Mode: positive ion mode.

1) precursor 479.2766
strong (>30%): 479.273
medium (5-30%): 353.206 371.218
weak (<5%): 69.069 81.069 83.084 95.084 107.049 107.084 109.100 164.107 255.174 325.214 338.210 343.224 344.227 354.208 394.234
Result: Not annotated. RT = 7.5 min

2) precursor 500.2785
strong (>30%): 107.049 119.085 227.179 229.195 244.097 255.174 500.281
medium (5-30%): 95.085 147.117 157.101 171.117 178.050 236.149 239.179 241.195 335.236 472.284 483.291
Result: Composition C32H38NO4+; not identified further. This ion alone may not settle the call. Confidence 0.95. RT = 7.0 min.
Peaks: 95.085 C7H11+; 107.049 C7H7O+; 119.085 C9H11+; 147.117 C11H15+; 157.101 C12H13+; 171.117 C13H15+; 178.050 C9H8NO3+; 227.179 C17H23+; 229.195 C17H25+; 239.179 C18H23+; 241.195 C18H25+; 244.097 C14H14NO3+; 255.174 C18H23O+; 335.236 C24H31O+ loss of C8H7NO3; 472.284 C31H38NO3+ loss of CO; 500.281 precursor

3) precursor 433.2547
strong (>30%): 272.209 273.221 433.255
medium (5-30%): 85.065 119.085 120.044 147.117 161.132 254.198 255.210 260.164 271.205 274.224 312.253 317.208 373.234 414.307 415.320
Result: Ion C23H38NaO6+, likely [M+Na]+ of C23H38O6; structure open. Confidence 0.94. RT = 6.9 min.
Peaks: 85.065 C5H9O+; 119.085 C9H11+; 147.117 C11H15+; 161.132 C12H17+; 255.210 C19H27+ loss of C4H11NaO6; 271.205 C19H27O+ loss of C4H11NaO5; 273.221 C19H29O+ loss of C4H9NaO5; 317.208 C18H30NaO3+ loss of C5H8O3; 373.234 C21H34NaO4+ loss of C2H4O2; 433.255 precursor

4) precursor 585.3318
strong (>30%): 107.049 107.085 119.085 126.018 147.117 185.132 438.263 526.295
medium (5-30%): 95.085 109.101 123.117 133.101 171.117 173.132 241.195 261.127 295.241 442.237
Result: Composition C36H45N2O5+; not identified further. This ion alone may not settle the call. Confidence 0.92. RT = 7.1 min.
Peaks: 95.085 C7H11+; 107.049 C7H7O+; 107.085 C8H11+; 109.101 C8H13+; 119.085 C9H11+; 123.117 C9H15+; 126.018 C5H4NO3+; 133.101 C10H13+; 147.117 C11H15+; 171.117 C13H15+; 173.132 C13H17+; 185.132 C14H17+; 241.195 C18H25+; 261.127 C19H17O+; 295.241 C22H31+; 438.263 C27H36NO4+ loss of C9H9NO; 442.237 C29H32NO3+ loss of C7H13NO2; 526.295 C34H40NO4+ loss of C2H5NO

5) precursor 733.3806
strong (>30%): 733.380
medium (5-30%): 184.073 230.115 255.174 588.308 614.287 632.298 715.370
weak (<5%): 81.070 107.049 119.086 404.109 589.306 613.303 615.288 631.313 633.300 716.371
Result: Formula only (level 4): C43H51F3N2O5, [M+H]+. RT = 7.6 min.
Peaks: 81.070 C6H9+; 107.049 C7H7O+; 230.115 C12H15F3N+; 614.287 C38H39F3NO3+ loss of C5H13NO2; 632.298 C38H41F3NO4+ loss of C5H11NO; 715.370 C43H50F3N2O4+ loss of H2O; 733.380 precursor

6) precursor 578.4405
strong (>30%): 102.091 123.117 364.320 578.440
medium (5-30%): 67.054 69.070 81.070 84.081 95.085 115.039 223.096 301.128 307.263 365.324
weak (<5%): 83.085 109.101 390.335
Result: Best ion formula, uncertain: C34H60NO6+. Confidence 0.51. RT = 7.6 min.
Peaks: 67.054 C5H7+; 69.070 C5H9+; 81.070 C6H9+; 83.085 C6H11+; 84.081 C5H10N+; 95.085 C7H11+; 102.091 C5H12NO+; 109.101 C8H13+; 115.039 C5H7O3+; 123.117 C9H15+; 223.096 C12H15O4+; 307.263 C20H35O2+; 364.320 C23H42NO2+; 390.335 C25H44NO2+ loss of C9H16O4; 578.440 precursor

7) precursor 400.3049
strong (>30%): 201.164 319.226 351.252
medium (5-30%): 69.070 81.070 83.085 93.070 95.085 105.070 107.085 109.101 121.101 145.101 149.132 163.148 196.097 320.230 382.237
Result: Ion C22H42NO5+, likely [M+NH4]+ of C22H38O5; structure open. Confidence 0.94. RT = 6.9 min.
Peaks: 69.070 C5H9+; 81.070 C6H9+; 83.085 C6H11+; 93.070 C7H9+; 95.085 C7H11+; 105.070 C8H9+; 107.085 C8H11+; 109.101 C8H13+; 145.101 C11H13+; 149.132 C11H17+; 163.148 C12H19+; 196.097 C10H14NO3+; 201.164 C15H21+ loss of C7H21NO5; 319.226 C20H31O3+ loss of C2H11NO2; 351.252 C21H35O4+ loss of CH7NO

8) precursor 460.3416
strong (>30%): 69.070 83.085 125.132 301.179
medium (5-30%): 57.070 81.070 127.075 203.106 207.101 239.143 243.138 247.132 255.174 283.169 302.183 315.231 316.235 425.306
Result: Composition C28H46NO4+; not identified further. Confidence 1.00. RT = 7.6 min.
Peaks: 57.070 C4H9+; 69.070 C5H9+; 81.070 C6H9+; 83.085 C6H11+; 125.132 C9H17+; 127.075 C7H11O2+; 203.106 C13H15O2+; 207.101 C12H15O3+; 239.143 C17H19O+; 243.138 C16H19O2+; 247.132 C15H19O3+; 255.174 C18H23O+; 301.179 C19H25O3+ loss of C9H21NO; 315.231 C21H31O2+ loss of C7H15NO2; 425.306 C28H41O3+ loss of H2O + NH3

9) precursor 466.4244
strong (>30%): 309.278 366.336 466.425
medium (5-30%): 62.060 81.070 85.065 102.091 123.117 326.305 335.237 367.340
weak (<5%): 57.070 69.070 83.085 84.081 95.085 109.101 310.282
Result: Ion C29H56NO3+, likely [M+H]+ of C29H55NO3; structure open. Confidence 0.92. RT = 7.4 min.
Possible structures for C29H55NO3 [M+H]+ (probability): CCCCCCCCC=CCCCCCCCC(=O)OCCN1C(C)(C)CC(O)CC1(C)C (in silico) 0.18; none of these 0.82
Peaks: 57.070 C4H9+; 62.060 C2H8NO+; 69.070 C5H9+; 81.070 C6H9+; 83.085 C6H11+; 84.081 C5H10N+; 85.065 C5H9O+; 95.085 C7H11+; 102.091 C5H12NO+; 109.101 C8H13+; 123.117 C9H15+; 309.278 C20H37O2+ loss of C9H19NO; 326.305 C20H40NO2+ loss of C9H16O; 366.336 C23H44NO2+ loss of C6H12O; 466.425 precursor

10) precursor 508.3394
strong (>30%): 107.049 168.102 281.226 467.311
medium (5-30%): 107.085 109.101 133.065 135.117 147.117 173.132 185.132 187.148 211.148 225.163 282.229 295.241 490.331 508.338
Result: Formula only (level 4): ion C25H51NO7P+; adduct uncertain. RT = 7.3 min.
Peaks: 107.049 C7H7O+; 107.085 C8H11+; 109.101 C8H13+; 133.065 C9H9O+; 135.117 C10H15+; 147.117 C11H15+; 168.102 C9H14NO2+; 173.132 C13H17+; 185.132 C14H17+; 187.148 C14H19+; 211.148 C16H19+; 225.163 C17H21+; 295.241 C22H31+; 467.311 C23H48O7P+ loss of C2H3N; 508.338 precursor

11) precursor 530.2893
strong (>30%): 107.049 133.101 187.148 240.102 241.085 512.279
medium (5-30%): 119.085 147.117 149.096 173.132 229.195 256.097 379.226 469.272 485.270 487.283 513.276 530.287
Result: Composition C33H40NO5+; not identified further. Confidence 0.95. RT = 7.6 min.
Peaks: 107.049 C7H7O+; 119.085 C9H11+; 133.101 C10H13+; 147.117 C11H15+; 149.096 C10H13O+; 173.132 C13H17+; 187.148 C14H19+; 229.195 C17H25+; 240.102 C15H14NO2+; 241.085 C15H13O3+; 256.097 C15H14NO3+; 379.226 C25H31O3+ loss of C8H9NO2; 469.272 C32H37O3+ loss of CH3NO2; 487.283 C32H39O4+ loss of HNCO; 512.279 C33H38NO4+ loss of H2O; 530.287 precursor

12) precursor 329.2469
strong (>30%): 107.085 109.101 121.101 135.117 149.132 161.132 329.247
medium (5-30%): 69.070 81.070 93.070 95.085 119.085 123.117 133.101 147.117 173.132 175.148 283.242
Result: Composition C22H33O2+; not identified further. Confidence 1.00. RT = 6.9 min.
Peaks: 69.070 C5H9+; 81.070 C6H9+; 93.070 C7H9+; 95.085 C7H11+; 107.085 C8H11+; 109.101 C8H13+; 119.085 C9H11+; 123.117 C9H15+; 133.101 C10H13+ loss of C12H20O2; 135.117 C10H15+ loss of C12H18O2; 147.117 C11H15+ loss of C11H18O2; 149.132 C11H17+ loss of C11H16O2; 161.132 C12H17+ loss of C10H16O2; 173.132 C13H17+ loss of C9H16O2; 175.148 C13H19+ loss of C9H14O2; 283.242 C21H31+ loss of CH2O2; 329.247 precursor

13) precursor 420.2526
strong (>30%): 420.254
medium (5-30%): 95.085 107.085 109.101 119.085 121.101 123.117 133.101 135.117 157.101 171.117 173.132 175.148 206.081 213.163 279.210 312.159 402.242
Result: Best ion formula, uncertain: C27H34NO3+. Confidence 0.63. RT = 7.8 min.
Peaks: 95.085 C7H11+; 107.085 C8H11+; 109.101 C8H13+; 119.085 C9H11+; 123.117 C9H15+; 133.101 C10H13+; 135.117 C10H15+; 157.101 C12H13+; 171.117 C13H15+; 173.132 C13H17+; 175.148 C13H19+; 206.081 C11H12NO3+; 213.163 C16H21+; 279.210 C21H27+ loss of C6H7NO3; 312.159 C19H22NO3+ loss of C8H12; 402.242 C27H32NO2+ loss of H2O; 420.254 precursor

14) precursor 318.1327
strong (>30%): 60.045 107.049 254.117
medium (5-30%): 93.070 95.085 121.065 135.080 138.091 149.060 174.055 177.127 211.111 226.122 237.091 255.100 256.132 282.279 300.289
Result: Ion C17H20NO5+, likely [M+H]+ of C17H19NO5; structure open. Confidence 0.84. RT = 7.2 min.
Peaks: 60.045 C2H6NO+; 93.070 C7H9+; 95.085 C7H11+; 107.049 C7H7O+; 121.065 C8H9O+ loss of C9H11NO4; 135.080 C9H11O+ loss of C8H9NO4; 138.091 C8H12NO+ loss of C9H8O4; 149.060 C9H9O2+ loss of C8H11NO3; 174.055 C10H8NO2+ loss of C7H12O3; 177.127 C12H17O+ loss of C5H3NO4; 211.111 C15H15O+ loss of C2H5NO4; 226.122 C15H16NO+ loss of C2H4O4; 237.091 C16H13O2+ loss of CH7NO3; 254.117 C16H16NO2+ loss of CH2O2 + H2O; 256.132 C16H18NO2+ loss of CH2O3

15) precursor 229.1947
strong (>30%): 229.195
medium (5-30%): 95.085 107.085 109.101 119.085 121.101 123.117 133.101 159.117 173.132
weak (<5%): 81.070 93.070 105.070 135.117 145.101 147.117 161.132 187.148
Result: Composition C17H25+; not identified further. Confidence 0.99. RT = 7.3 min.
Peaks: 81.070 C6H9+ loss of C11H16; 93.070 C7H9+ loss of C10H16; 95.085 C7H11+ loss of C10H14; 105.070 C8H9+ loss of C9H16; 107.085 C8H11+ loss of C9H14; 109.101 C8H13+ loss of C9H12; 119.085 C9H11+ loss of C8H14; 123.117 C9H15+ loss of C8H10; 133.101 C10H13+ loss of C7H12; 135.117 C10H15+ loss of C7H10; 145.101 C11H13+ loss of C6H12; 147.117 C11H15+ loss of C6H10; 159.117 C12H15+ loss of C5H10; 161.132 C12H17+ loss of C5H8; 173.132 C13H17+ loss of C4H8; 187.148 C14H19+ loss of C3H6; 229.195 precursor

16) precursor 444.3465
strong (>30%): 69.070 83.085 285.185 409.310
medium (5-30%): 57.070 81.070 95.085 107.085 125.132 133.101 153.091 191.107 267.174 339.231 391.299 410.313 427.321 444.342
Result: Composition C28H46NO3+; not identified further. Confidence 1.00. RT = 7.6 min.
Peaks: 57.070 C4H9+; 69.070 C5H9+; 81.070 C6H9+; 83.085 C6H11+; 95.085 C7H11+; 107.085 C8H11+; 125.132 C9H17+; 133.101 C10H13+; 153.091 C9H13O2+; 191.107 C12H15O2+; 285.185 C19H25O2+ loss of C9H21NO; 391.299 C28H39O+ loss of 2 H2O + NH3; 409.310 C28H41O2+ loss of H2O + NH3; 427.321 C28H43O3+ loss of NH3; 444.342 precursor

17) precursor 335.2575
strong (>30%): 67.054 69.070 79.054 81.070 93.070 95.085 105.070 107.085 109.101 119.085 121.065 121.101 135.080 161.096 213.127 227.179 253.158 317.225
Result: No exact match. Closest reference: Dihydrotestosterone, CC12CCC3C(CCC4CC(=O)CCC43C)C1CCC2O ([M+H]+ 291.2319), shifted by +44.0262 (+C2H4O). That gives C21H34O3 ([M+H]+). The formula is firmer than the structure. RT = 7.1 min.
Peaks: 67.054 C5H7+; 69.070 C5H9+; 79.054 C6H7+; 81.070 C6H9+; 93.070 C7H9+; 95.085 C7H11+; 105.070 C8H9+; 107.085 C8H11+; 109.101 C8H13+; 119.085 C9H11+; 121.065 C8H9O+; 135.080 C9H11O+; 161.096 C11H13O+ loss of C10H22O2

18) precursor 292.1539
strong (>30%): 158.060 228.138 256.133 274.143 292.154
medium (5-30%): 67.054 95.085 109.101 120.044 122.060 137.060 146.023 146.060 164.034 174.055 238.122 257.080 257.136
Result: Composition C16H22NO4+; not identified further. Confidence 0.97. RT = 6.9 min.
Peaks: 67.054 C5H7+; 95.085 C7H11+ loss of C9H11NO4; 109.101 C8H13+ loss of C8H9NO4; 120.044 C7H6NO+ loss of C9H16O3; 122.060 C7H8NO+ loss of C9H14O3; 137.060 C8H9O2+ loss of C8H13NO2; 146.060 C9H8NO+ loss of C7H14O3; 158.060 C10H8NO+ loss of C6H14O3; 164.034 C8H6NO3+ loss of C8H16O; 174.055 C10H8NO2+ loss of C6H14O2; 228.138 C15H18NO+ loss of CH2O2 + H2O; 238.122 C16H16NO+ loss of 3 H2O; 256.133 C16H18NO2+ loss of 2 H2O; 274.143 C16H20NO3+ loss of H2O; 292.154 precursor

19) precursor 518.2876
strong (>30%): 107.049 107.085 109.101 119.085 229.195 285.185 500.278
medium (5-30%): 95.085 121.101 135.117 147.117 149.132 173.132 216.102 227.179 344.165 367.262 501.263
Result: Ion C32H40NO5+, likely [M+H]+ of C32H39NO5; structure open. Confidence 0.93. RT = 7.3 min.
Possible structures for C32H39NO5 [M+H]+ (probability): C=CC1(C)C=C(C)C2C3C(Oc4ccc(cc4)CC4(O)NC(=O)C5(OC45)C(=O)C31)C1C(C)CC(C)CC21C 0.18; none of these 0.82
Peaks: 95.085 C7H11+; 107.049 C7H7O+; 107.085 C8H11+; 109.101 C8H13+; 119.085 C9H11+; 135.117 C10H15+; 147.117 C11H15+; 149.132 C11H17+; 173.132 C13H17+; 216.102 C13H14NO2+; 227.179 C17H23+; 229.195 C17H25+; 285.185 C19H25O2+; 344.165 C23H22NO2+ loss of C9H18O3; 367.262 C25H35O2+ loss of C7H5NO3; 500.278 C32H38NO4+ loss of H2O; 501.263 C32H37O5+ loss of NH3

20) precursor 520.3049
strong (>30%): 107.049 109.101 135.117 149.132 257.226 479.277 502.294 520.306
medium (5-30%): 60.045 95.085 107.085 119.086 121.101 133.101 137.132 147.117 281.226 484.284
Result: Composition C32H42NO5+; not identified further. Confidence 0.98. RT = 7.7 min.
Peaks: 60.045 C2H6NO+; 95.085 C7H11+; 107.049 C7H7O+; 107.085 C8H11+; 109.101 C8H13+; 119.086 C9H11+; 133.101 C10H13+; 135.117 C10H15+; 137.132 C10H17+; 147.117 C11H15+; 149.132 C11H17+; 257.226 C19H29+; 281.226 C21H29+; 484.284 C32H38NO3+ loss of 2 H2O; 502.294 C32H40NO4+ loss of H2O; 520.306 precursor

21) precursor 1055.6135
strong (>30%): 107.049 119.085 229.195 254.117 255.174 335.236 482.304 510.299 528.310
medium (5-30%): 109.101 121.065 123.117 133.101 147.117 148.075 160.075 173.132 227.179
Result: Composition C68H83N2O8+; not identified further. This ion alone may not settle the call. Confidence 0.94. RT = 6.9 min.
Peaks: 107.049 C7H7O+; 109.101 C8H13+; 119.085 C9H11+; 121.065 C8H9O+; 123.117 C9H15+; 133.101 C10H13+; 147.117 C11H15+; 148.075 C9H10NO+; 160.075 C10H10NO+; 173.132 C13H17+; 227.179 C17H23+; 229.195 C17H25+; 254.117 C16H16NO2+; 255.174 C18H23O+; 335.236 C24H31O+; 482.304 C33H40NO2+; 510.299 C34H40NO3+

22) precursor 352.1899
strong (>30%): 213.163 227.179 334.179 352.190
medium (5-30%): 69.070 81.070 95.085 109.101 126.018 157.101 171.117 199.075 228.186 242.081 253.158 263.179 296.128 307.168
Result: Best ion formula, uncertain: C22H26NO3+. Confidence 0.81. RT = 7.8 min.
Peaks: 69.070 C5H9+; 81.070 C6H9+; 95.085 C7H11+; 109.101 C8H13+; 126.018 C5H4NO3+; 157.101 C12H13+ loss of C10H13NO3; 171.117 C13H15+ loss of C9H11NO3; 199.075 C13H11O2+ loss of C9H15NO; 213.163 C16H21+ loss of C6H5NO3; 227.179 C17H23+ loss of C5H3NO3; 242.081 C14H12NO3+ loss of C8H14; 253.158 C18H21O+ loss of C4H5NO2; 263.179 C20H23+ loss of C2H3NO3; 296.128 C18H18NO3+ loss of C4H8; 307.168 C21H23O2+ loss of CH3NO; 334.179 C22H24NO2+ loss of H2O; 352.190 precursor

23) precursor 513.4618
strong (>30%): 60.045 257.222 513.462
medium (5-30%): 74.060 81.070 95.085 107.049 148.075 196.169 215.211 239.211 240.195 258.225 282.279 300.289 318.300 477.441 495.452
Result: Ion C30H61N2O4+, likely [M+H]+ of C30H60N2O4; structure open. Confidence 0.84. RT = 6.9 min.
Possible structures for C30H60N2O4 [M+H]+ (probability): CCCCCCCCCCCCCCC(O)C(O)C(CO)NC(=O)CCCCCCCCC1CNC1 (in silico) 0.13; CCCCCCCCCC=CCCCC(O)C(O)C(CO)NC(=O)CCCCCCCCCCCN (in silico) 0.06; none of these 0.81
Peaks: 60.045 C2H6NO+; 74.060 C3H8NO+; 81.070 C6H9+; 95.085 C7H11+; 107.049 C7H7O+; 148.075 C9H10NO+; 196.169 C12H22NO+; 215.211 C12H27N2O+; 239.211 C14H27N2O+; 240.195 C14H26NO2+; 257.222 C14H29N2O2+; 282.279 C18H36NO+; 300.289 C18H38NO2+; 318.300 C18H40NO3+ loss of C12H21NO; 477.441 C30H57N2O2+ loss of 2 H2O; 495.452 C30H59N2O3+ loss of H2O; 513.462 precursor

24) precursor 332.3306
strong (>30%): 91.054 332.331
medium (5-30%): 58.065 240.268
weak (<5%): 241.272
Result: Composition C23H42N+; not identified further. Class: Benzene and substituted derivatives. Confidence 1.00. RT = 7.1 min.
Peaks: 58.065 C3H8N+; 91.054 C7H7+; 240.268 C16H34N+ loss of C7H8; 332.331 precursor

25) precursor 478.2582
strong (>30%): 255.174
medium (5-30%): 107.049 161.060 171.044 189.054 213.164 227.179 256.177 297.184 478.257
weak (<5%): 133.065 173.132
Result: Composition C29H36NO5+; not identified further. Confidence 0.99. RT = 7.7 min.
Peaks: 107.049 C7H7O+; 133.065 C9H9O+; 161.060 C10H9O2+; 171.044 C11H7O2+; 173.132 C13H17+; 189.054 C11H9O3+; 213.164 C16H21+; 227.179 C17H23+; 255.174 C18H23O+; 297.184 C20H25O2+ loss of C9H11NO3; 478.257 precursor

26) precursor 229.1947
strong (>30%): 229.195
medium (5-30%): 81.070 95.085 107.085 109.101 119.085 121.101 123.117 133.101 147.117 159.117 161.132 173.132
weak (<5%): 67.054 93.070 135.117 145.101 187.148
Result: Composition C17H25+; not identified further. Possibly formed in the source. Confidence 0.99. May be an in-source fragment of scan 21. RT = 6.8 min.
Peaks: 67.054 C5H7+ loss of C12H18; 81.070 C6H9+ loss of C11H16; 93.070 C7H9+ loss of C10H16; 95.085 C7H11+ loss of C10H14; 107.085 C8H11+ loss of C9H14; 109.101 C8H13+ loss of C9H12; 119.085 C9H11+ loss of C8H14; 123.117 C9H15+ loss of C8H10; 133.101 C10H13+ loss of C7H12; 135.117 C10H15+ loss of C7H10; 145.101 C11H13+ loss of C6H12; 147.117 C11H15+ loss of C6H10; 159.117 C12H15+ loss of C5H10; 161.132 C12H17+ loss of C5H8; 173.132 C13H17+ loss of C4H8; 187.148 C14H19+ loss of C3H6; 229.195 precursor

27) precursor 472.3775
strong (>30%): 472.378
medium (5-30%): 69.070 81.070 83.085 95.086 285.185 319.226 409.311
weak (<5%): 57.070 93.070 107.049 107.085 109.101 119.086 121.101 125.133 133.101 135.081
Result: Composition C30H50NO3+; not identified further. Confidence 0.95. RT = 7.6 min.
Peaks: 57.070 C4H9+; 69.070 C5H9+; 81.070 C6H9+; 83.085 C6H11+; 93.070 C7H9+; 95.086 C7H11+; 107.049 C7H7O+; 107.085 C8H11+; 109.101 C8H13+; 119.086 C9H11+; 125.133 C9H17+; 133.101 C10H13+; 135.081 C9H11O+; 285.185 C19H25O2+ loss of C11H25NO; 319.226 C20H31O3+ loss of C10H19N; 472.378 precursor

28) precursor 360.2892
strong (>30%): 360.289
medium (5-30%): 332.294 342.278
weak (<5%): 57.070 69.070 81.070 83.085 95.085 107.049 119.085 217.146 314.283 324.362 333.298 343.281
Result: Composition C23H38NO2+; not identified further. Confidence 0.99. RT = 7.2 min.
Peaks: 57.070 C4H9+; 69.070 C5H9+; 81.070 C6H9+; 83.085 C6H11+; 95.085 C7H11+; 107.049 C7H7O+; 119.085 C9H11+; 314.283 C22H36N+ loss of CH2O2; 332.294 C22H38NO+ loss of CO; 342.278 C23H36NO+ loss of H2O; 360.289 precursor

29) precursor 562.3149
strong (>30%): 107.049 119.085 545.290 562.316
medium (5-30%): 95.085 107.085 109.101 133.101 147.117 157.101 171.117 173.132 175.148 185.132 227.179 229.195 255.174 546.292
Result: Best ion formula, uncertain: C34H44NO6+. Confidence 0.60. RT = 7.2 min.
Peaks: 95.085 C7H11+; 107.049 C7H7O+; 107.085 C8H11+; 109.101 C8H13+; 119.085 C9H11+; 133.101 C10H13+; 147.117 C11H15+; 157.101 C12H13+; 171.117 C13H15+; 173.132 C13H17+; 175.148 C13H19+; 185.132 C14H17+; 227.179 C17H23+; 229.195 C17H25+; 255.174 C18H23O+; 545.290 C34H41O6+ loss of NH3; 562.316 precursor

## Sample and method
Species: Alternaria
Instrument: Q Exactive
Study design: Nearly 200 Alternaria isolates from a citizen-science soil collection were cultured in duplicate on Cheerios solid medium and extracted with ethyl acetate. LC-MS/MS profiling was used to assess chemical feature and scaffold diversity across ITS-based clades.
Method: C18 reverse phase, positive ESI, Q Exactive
Material: fungal culture extract
Extract: ethyl acetate
Time: 3 weeks
Study: Chemical and Genetic Fungal Diversity
Repository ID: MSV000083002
